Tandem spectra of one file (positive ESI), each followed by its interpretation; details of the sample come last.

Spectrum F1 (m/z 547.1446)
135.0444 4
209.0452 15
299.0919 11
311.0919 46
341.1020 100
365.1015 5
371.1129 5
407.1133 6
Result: Fragment formulas: 341.1020 C19H17O6+, 311.0919 C18H15O5+. Likely formula C26H26O13 ([M+H]+, ion C26H27O13+). (p = 0.98). Eluted at 6.1 min.

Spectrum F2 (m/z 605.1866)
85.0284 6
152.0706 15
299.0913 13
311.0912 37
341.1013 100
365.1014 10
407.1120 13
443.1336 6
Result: Fragments: 341.1013 C19H17O6+, 311.0912 C18H15O5+, 299.0913 C17H15O5+. Likely formula C29H32O14 ([M+H]+, ion C29H33O14+). Class: Flavonoids. (p = 0.95). Eluted at 6.1 min.

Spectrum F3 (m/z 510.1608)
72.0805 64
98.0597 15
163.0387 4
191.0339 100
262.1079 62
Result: Fragment formulas: 191.0339 C10H7O4+, 72.0805 C4H10N+. Ion formula C23H28NO12+; adduct and structure open. Class: Cinnamic acids and derivatives. (p = 0.96). Eluted at 6.1 min.

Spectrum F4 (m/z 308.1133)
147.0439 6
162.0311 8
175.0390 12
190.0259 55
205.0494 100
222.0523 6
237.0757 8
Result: Main product ions: 237.0757 C12H13O5+, 205.0494 C11H9O4+, 175.0390 C10H7O3+, 147.0439 C9H7O2+. Ion formula C15H18NO6+; adduct and structure open. (p = 0.99). Eluted at 6.2 min.

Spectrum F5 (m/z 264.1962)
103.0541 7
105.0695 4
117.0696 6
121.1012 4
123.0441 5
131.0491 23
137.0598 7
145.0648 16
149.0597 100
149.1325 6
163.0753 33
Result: Assigned ions: 163.0753 C10H11O2+, 149.0597 C9H9O2+. Ion formula C16H26NO2+; adduct and structure open. (p = 1.00). Eluted at 6.2 min.

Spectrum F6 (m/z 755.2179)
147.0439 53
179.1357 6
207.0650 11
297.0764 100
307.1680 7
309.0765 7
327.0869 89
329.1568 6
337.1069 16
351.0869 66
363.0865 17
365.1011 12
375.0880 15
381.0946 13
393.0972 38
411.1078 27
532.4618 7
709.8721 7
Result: Peaks explained: 327.0869 C18H15O6+, 297.0764 C17H13O5+. Likely formula C37H38O17 ([M+H]+, ion C37H39O17+). Class: Flavonoids. (p = 0.96). Eluted at 6.2 min.
Candidates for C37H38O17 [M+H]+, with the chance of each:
- 18% COc1cc2oc(-c3ccc(O)cc3)cc(=O)c2c(O)c1C1OC(CO)C(O)C(O)C1OC1OC(COC(=O)C=Cc2ccc(O)cc2)C(O)C(O)C1O
- 82% other

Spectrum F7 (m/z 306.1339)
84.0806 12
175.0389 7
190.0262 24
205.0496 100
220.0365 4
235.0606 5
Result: Fragments: 205.0496 C11H9O4+, 175.0389 C10H7O3+, 84.0806 C5H10N+. Ion formula C16H20NO5+; adduct and structure open. (p = 0.99). Eluted at 6.3 min.

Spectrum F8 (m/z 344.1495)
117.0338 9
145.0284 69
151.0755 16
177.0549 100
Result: Main product ions: 177.0549 C10H9O3+, 151.0755 C9H11O2+, 145.0284 C9H5O2+, 117.0338 C8H5O+. Ion formula C19H22NO5+; adduct and structure open. Class: Cinnamic acids and derivatives. (p = 1.00). Eluted at 6.3 min.

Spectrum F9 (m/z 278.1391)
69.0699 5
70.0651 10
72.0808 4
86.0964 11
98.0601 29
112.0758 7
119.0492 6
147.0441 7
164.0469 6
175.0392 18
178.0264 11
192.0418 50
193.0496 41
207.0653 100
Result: Fragments: 207.0653 C11H11O4+, 193.0496 C10H9O4+, 175.0392 C10H7O3+, 98.0601 C5H8NO+. Ion formula C15H20NO4+; adduct and structure open. Class: Cinnamic acids and derivatives. (p = 1.00). Eluted at 6.3 min.

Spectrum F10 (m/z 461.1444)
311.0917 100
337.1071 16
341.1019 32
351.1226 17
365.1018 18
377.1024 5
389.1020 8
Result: Likely formula C23H24O10 ([M+H]+, ion C23H25O10+). (p = 0.98). Eluted at 6.4 min.

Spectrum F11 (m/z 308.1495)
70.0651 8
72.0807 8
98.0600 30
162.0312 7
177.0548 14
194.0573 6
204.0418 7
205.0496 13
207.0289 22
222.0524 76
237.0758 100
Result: Ion formula C16H22NO5+; adduct and structure open. Class: Cinnamic acids and derivatives. (p = 1.00). Eluted at 6.4 min.

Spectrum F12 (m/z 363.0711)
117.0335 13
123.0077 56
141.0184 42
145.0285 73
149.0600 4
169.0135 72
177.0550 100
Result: Fragments: 177.0550 C10H9O3+, 169.0135 C7H5O5+, 145.0285 C9H5O2+. Likely formula C17H14O9 ([M+H]+, ion C17H15O9+). (p = 0.81). Eluted at 6.5 min.

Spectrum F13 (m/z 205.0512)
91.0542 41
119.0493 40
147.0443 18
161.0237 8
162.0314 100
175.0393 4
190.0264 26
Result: No annotation. Eluted at 6.5 min.

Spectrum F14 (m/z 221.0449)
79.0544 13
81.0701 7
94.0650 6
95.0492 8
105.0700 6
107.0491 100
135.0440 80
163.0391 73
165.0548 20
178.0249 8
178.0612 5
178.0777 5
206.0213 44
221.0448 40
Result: Assigned ions: 135.0440 C8H7O2+, 107.0491 C7H7O+. Ion formula C11H9O5+; adduct and structure open. (p = 1.00). Eluted at 6.5 min.

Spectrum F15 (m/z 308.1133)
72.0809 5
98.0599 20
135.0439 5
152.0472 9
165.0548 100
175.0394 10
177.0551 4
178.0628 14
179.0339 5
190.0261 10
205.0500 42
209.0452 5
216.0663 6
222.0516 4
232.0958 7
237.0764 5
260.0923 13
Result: Peaks explained: 260.0923 C14H14NO4+, 232.0958 C13H14NO3+, 205.0500 C11H9O4+, 175.0394 C10H7O3+, 165.0548 C9H9O3+, 98.0599 C5H8NO+. Ion formula C15H18NO6+; adduct and structure open. (p = 0.99). Eluted at 6.6 min.

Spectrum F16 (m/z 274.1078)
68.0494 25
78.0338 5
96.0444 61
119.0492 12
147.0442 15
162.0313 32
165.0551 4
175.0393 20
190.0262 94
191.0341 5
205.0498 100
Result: Assigned ions: 205.0498 C11H9O4+, 175.0393 C10H7O3+, 147.0442 C9H7O2+, 119.0492 C8H7O+, 96.0444 C5H6NO+, 68.0494 C4H6N+. Ion formula C15H16NO4+; adduct and structure open. Class: Benzodioxoles. (p = 0.98). Eluted at 6.6 min.

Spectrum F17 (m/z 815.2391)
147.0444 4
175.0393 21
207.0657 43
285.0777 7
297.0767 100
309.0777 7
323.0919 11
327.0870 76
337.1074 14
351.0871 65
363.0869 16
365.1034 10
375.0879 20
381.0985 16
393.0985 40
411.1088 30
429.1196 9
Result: Fragment formulas: 351.0871 C20H15O6+, 327.0870 C18H15O6+, 297.0767 C17H13O5+. Ion formula C39H43O19+; adduct and structure open. Class: Flavonoids. (p = 1.00). Eluted at 6.7 min.

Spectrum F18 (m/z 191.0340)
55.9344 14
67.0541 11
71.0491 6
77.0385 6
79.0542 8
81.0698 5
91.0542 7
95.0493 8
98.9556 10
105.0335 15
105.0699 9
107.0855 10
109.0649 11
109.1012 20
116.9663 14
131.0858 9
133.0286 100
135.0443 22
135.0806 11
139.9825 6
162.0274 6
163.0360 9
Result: Assigned ions: 135.0443 C8H7O2+, 133.0286 C8H5O2+. Likely formula C10H6O4 ([M+H]+, ion C10H7O4+). (p = 0.94). Eluted at 6.7 min.
Candidates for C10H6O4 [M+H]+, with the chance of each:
- 6% [1,3]dioxolo[4,5-c]chromen-4-one, O=c1oc2ccccc2c2c1OCO2
- 4% Ayapin, O=c1ccc2cc3c(cc2o1)OCO3
- 90% other

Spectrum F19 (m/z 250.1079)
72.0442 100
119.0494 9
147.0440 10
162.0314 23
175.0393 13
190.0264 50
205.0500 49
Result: Fragment formulas: 205.0500 C11H9O4+, 175.0393 C10H7O3+, 147.0440 C9H7O2+, 72.0442 C3H6NO+. Likely formula C13H15NO4 ([M+H]+, ion C13H16NO4+). Class: Cinnamic acids and derivatives. (p = 1.00). Eluted at 6.7 min.
Candidates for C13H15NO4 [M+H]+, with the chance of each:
- 17% COc1cc2c(cc1C=CC(=O)N(C)C)OCO2 (in silico)
- 83% other

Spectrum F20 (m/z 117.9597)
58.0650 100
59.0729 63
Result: No annotation. Eluted at 6.8 min.

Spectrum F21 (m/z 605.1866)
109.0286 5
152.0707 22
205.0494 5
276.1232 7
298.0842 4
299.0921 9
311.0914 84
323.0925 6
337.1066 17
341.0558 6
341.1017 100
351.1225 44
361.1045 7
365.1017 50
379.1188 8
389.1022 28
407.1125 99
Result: Main product ions: 407.1125 C23H19O7+, 341.1017 C19H17O6+. Likely formula C29H32O14 ([M+H]+, ion C29H33O14+). (p = 0.93). Eluted at 6.8 min.

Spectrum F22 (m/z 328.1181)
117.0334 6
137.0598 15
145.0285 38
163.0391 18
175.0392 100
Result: Main product ions: 175.0392 C10H7O3+, 145.0285 C9H5O2+. Ion formula C18H18NO5+; adduct and structure open. Class: Cinnamic acids and derivatives. (p = 1.00). Eluted at 6.8 min.

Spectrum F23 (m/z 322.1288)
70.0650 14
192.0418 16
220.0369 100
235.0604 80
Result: Fragment formulas: 235.0604 C12H11O5+, 70.0650 C4H8N+. Ion formula C16H20NO6+; adduct and structure open. (p = 1.00). Eluted at 6.8 min.

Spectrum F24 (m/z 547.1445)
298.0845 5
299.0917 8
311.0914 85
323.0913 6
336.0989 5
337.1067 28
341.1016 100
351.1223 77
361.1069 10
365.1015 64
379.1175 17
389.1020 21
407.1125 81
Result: Peaks explained: 407.1125 C23H19O7+, 351.1223 C21H19O5+, 341.1016 C19H17O6+, 311.0914 C18H15O5+. Likely formula C26H26O13 ([M+H]+, ion C26H27O13+). (p = 0.93). Eluted at 6.8 min.
Candidates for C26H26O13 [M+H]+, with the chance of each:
- 19% COc1ccc(-c2cc(=O)c3c(O)c(C4OC(COC(=O)CC(=O)O)C(O)C(O)C4O)c(OC)cc3o2)cc1 (in silico)
- 81% other

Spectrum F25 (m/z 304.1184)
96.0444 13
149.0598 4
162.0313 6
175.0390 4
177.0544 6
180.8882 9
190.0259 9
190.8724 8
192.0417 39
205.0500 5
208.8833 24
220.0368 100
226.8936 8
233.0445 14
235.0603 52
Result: Assigned ions: 235.0603 C12H11O5+, 233.0445 C12H9O5+, 177.0544 C10H9O3+, 96.0444 C5H6NO+. Ion formula C16H18NO5+; adduct and structure open. (p = 0.96). Eluted at 6.8 min.

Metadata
Organism or sample type: Piper
Acquired on: Orbitrap ID-X
Preparation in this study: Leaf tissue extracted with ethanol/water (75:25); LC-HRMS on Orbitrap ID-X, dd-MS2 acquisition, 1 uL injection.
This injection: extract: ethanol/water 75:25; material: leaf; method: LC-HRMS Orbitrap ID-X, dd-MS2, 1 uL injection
Study: Piper Plants LC-HRMS Screening
